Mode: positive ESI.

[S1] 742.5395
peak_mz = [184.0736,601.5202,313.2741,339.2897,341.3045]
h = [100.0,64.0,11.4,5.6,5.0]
ann = ["C5H15NO4P+","C39H69O4+","C19H37O3+","C21H39O3+","C21H41O3+"]
Assignment: Ion formula C41H77NO8P+; adduct and structure open. Class: Glycerophospholipids. Confidence 0.99.

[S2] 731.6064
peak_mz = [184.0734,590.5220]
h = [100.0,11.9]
ann = ["C5H15NO4P+",""]
Assignment: Ion formula C41H84N2O6P+; adduct and structure open. Class: Sphingolipids. Confidence 1.00.

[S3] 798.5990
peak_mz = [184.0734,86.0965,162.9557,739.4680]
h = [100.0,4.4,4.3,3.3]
ann = ["C5H15NO4P+","C5H12N+","",""]
Assignment: Ion formula probably C45H85NO8P+.

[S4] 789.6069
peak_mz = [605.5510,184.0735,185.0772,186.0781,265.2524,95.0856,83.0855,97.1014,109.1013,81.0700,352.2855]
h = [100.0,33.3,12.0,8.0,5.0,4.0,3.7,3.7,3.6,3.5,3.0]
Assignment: No confident match or formula.

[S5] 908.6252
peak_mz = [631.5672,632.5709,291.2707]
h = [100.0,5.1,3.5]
ann = ["C41H75O4+","",""]
Assignment: Fragments are those of a phosphatidylinositol. Mass fits PI 38:2, C47H87O13P, as [M+NH4]+.

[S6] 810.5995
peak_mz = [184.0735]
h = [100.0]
ann = ["C5H15NO4P+"]
Assignment: Lipid PC 38:4 (C46H84NO8P, [M+H]+); chains and positions are not fixed. Confidence 0.98.

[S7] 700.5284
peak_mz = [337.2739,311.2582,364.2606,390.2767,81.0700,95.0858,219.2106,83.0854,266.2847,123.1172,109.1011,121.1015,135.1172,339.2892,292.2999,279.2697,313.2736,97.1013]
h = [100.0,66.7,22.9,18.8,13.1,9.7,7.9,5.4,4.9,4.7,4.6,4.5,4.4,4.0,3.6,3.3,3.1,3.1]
ann = ["C21H37O3+","C19H35O3+","C18H39NO4P+","C20H41NO4P+","C6H9+","C7H11+","C16H27+","C6H11+","C18H36N+","C9H15+","C8H13+","C9H13+","C10H15+","","","","",""]
Assignment: Ion C39H75NO7P+, likely [M+H]+ of C39H74NO7P; structure open. Class: Glycerophospholipids. Confidence 0.97.

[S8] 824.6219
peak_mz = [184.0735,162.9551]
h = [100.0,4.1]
ann = ["C5H15NO4P+",""]
Assignment: Ion formula C47H87NO8P+; adduct and structure open. Class: Glycerophospholipids. Confidence 0.99.

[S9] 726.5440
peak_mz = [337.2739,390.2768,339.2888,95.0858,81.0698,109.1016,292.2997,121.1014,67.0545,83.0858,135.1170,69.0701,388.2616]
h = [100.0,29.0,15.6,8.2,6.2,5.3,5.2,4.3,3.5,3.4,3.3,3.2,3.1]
ann = ["C21H37O3+","C20H41NO4P+","C21H39O3+","C7H11+","C6H9+","C8H13+","C20H38N+","C9H13+","","","","",""]
Assignment: Ion C41H77NO7P+, likely [M+H]+ of C41H76NO7P; structure open. Class: Glycerophospholipids. Confidence 0.99.

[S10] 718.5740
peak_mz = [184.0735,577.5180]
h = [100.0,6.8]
ann = ["C5H15NO4P+","C37H69O4+"]
Assignment: Ion C40H81NO7P+, likely [M+H]+ of C40H80NO7P; structure open. Confidence 0.97.

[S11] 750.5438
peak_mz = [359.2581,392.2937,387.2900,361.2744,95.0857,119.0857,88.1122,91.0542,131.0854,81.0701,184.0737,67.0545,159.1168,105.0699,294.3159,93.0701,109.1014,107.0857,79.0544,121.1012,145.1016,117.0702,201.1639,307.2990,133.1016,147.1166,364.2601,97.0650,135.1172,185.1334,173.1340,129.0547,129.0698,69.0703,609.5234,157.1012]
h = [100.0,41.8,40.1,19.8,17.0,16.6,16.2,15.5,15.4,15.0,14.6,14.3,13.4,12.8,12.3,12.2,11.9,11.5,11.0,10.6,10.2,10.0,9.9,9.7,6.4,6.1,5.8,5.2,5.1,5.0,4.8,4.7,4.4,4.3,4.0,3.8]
ann = ["C23H35O3+","","C25H39O3+","C23H37O3+","C7H11+","C9H11+","C5H14N+","C7H7+","C10H11+","C6H9+","C5H15NO4P+","C5H7+","C12H15+","C8H9+","C20H40N+","C7H9+","C8H13+","C8H11+","C6H7+","C9H13+","C11H13+","C9H9+","C15H21+","C21H39O+","C10H13+","C11H15+","C18H39NO4P+","C6H9O+","C10H15+","C14H17+","","C6H9O3+","C10H9+","C5H9+","",""]
Assignment: Ion formula C43H77NO7P+; adduct and structure open. Class: Glycerophospholipids. Confidence 1.00.

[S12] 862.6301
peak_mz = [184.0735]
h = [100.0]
ann = ["C5H15NO4P+"]
Assignment: phosphatidylcholine; PC 42:6; C50H88NO8P; [M+H]+.

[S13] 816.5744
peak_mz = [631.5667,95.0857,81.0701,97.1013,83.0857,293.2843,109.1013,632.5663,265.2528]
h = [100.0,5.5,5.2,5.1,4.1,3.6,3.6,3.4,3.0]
ann = ["C41H75O4+","C7H11+","C6H9+","C7H13+","C6H11+","","","",""]
Assignment: phosphatidylserine; PS 38:2; C44H82NO10P; [M+H]+.

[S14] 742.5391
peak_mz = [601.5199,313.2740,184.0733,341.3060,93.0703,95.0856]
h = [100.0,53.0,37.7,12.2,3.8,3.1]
ann = ["C39H69O4+","C19H37O3+","C5H15NO4P+","C21H41O3+","",""]
Assignment: Ion formula C41H77NO8P+; adduct and structure open. Class: Glycerophospholipids. Confidence 1.00.

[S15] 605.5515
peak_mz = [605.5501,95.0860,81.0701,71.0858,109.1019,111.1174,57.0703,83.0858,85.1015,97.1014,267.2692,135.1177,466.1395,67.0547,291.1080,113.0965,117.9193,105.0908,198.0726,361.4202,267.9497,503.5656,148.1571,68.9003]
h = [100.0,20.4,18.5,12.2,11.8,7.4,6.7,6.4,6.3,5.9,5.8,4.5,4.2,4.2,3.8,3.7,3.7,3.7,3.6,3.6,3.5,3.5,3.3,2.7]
ann = ["C39H73O4+ (precursor)","C7H11+","C6H9+","C5H11+","C8H13+","C8H15+","C4H9+","C6H11+","C6H13+","C7H13+","C18H35O+","C10H15+","","C5H7+","","C7H13O+","","C5H13O2+","","","","","",""]
Assignment: Ion formula C39H73O4+; adduct and structure open. Class: Glycerolipids. Confidence 0.99.

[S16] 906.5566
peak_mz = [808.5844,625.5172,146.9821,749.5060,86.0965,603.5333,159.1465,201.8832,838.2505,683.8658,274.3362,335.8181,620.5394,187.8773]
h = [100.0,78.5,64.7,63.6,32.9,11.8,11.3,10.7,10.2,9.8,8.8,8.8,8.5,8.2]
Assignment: Unknown.

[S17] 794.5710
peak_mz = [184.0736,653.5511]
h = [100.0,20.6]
ann = ["C5H15NO4P+","C43H73O4+"]
Assignment: Ion formula C45H81NO8P+; adduct and structure open. Confidence 1.00.

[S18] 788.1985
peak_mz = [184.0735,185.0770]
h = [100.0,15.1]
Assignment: No annotation.

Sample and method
Source: Homo sapiens
Mass spectrometer: Thermo Q Exactive Orbitrap
Extract: butanol-methanol (1:1)
Strain: LNCaP AI
Method: positive polarity, reversed-phase C18
Material: LNCaP AI cells
Sample: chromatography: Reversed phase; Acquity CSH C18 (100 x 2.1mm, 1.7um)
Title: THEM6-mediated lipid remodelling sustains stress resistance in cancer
